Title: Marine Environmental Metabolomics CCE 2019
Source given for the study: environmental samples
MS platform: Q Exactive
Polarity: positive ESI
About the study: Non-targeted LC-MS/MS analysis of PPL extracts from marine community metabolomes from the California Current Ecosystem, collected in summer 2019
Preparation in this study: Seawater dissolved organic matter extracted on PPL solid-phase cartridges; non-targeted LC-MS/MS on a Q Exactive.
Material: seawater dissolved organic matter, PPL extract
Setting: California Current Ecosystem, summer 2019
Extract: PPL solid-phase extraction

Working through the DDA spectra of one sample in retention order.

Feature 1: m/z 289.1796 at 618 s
strong (>30%): 107.0859 [C8H11+ (C10H14O3 lost)] 135.0806 [C9H11O+ (C9H14O2 lost)] 213.1273 [C15H17O+ (C3H8O2 lost)] 229.1586 [C16H21O+ (C2H4O2 lost)] 261.1849 [C17H25O2+ (CO lost)] 271.1698 [C18H23O2+ (H2O lost)] 271.2058 289.1802 [C18H25O3+ precursor]
medium (5-30%): 95.0860 [C7H11+ (C11H14O3 lost)] 177.0912 [C11H13O2+ (C7H12O lost)]
Best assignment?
Composition C18H25O3+; not identified further. (p = 1.00)

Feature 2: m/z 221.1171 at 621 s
strong (>30%): 161.0961 [C11H13O+ (C2H4O2 lost)] 165.0547 [C9H9O3+ (C4H8 lost)] 179.1066 [C11H15O2+ (C2H2O lost)] 221.1166 [C13H17O3+ precursor]
medium (5-30%): 133.1013 137.0599 [C8H9O2+ (C5H8O lost)] 147.1167 [C11H15+ (C2H2O3 lost)] 175.1117 [C12H15O+ (CH2O2 lost)] 193.1225 [C12H17O2+ (CO lost)] 203.1063 [C13H15O2+ (H2O lost)]
Identity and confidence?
Composition C13H17O3+; not identified further. (p = 1.00)

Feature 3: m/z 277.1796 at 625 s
strong (>30%): 235.1691 [C15H23O2+ (C2H2O lost)] 249.0546 277.1804 [C17H25O3+ precursor]
medium (5-30%): 95.0860 [C7H11+ (C10H14O3 lost)] 121.1014 [C9H13+ (C8H12O3 lost)] 161.0959 [C11H13O+ (C6H12O2 lost)] 179.1066 [C11H15O2+ (C6H10O lost)] 205.0643 245.1535 [C16H21O2+ (CH4O lost)] 259.2050
Best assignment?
Composition C17H25O3+; not identified further. (p = 1.00)

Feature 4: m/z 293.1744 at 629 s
strong (>30%): 81.0704 [C6H9+] 85.0654 [C5H9O+] 95.0860 [C7H11+ (C10H14O4 lost)] 107.0860 [C8H11+ (C9H14O4 lost)] 109.1017 [C8H13+ (C9H12O4 lost)] 121.1012 [C9H13+ (C8H12O4 lost)] 159.1168 173.0961 219.1381 [C14H19O2+ (C3H6O2 lost)] 234.1931
Best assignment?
Composition C17H25O4+; not identified further. (p = 1.00)

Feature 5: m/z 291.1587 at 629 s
strong (>30%): 291.1592 [C17H23O4+ precursor]
medium (5-30%): 234.0886 [C13H14O4+•]
weak (<5%): 95.0861 [C7H11+ (C10H12O4 lost)] 107.0858 [C8H11+ (C9H12O4 lost)] 109.1015 [C8H13+ (C9H10O4 lost)] 121.1014 [C9H13+ (C8H10O4 lost)] 153.0552 [C8H9O3+ (C9H14O lost)] 159.1167 233.0806 [C13H13O4+ (C4H10 lost)] 273.1853
Which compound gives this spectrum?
Ion C17H23O4+, likely [M+H]+ of C17H22O4; structure open. (p = 0.91)
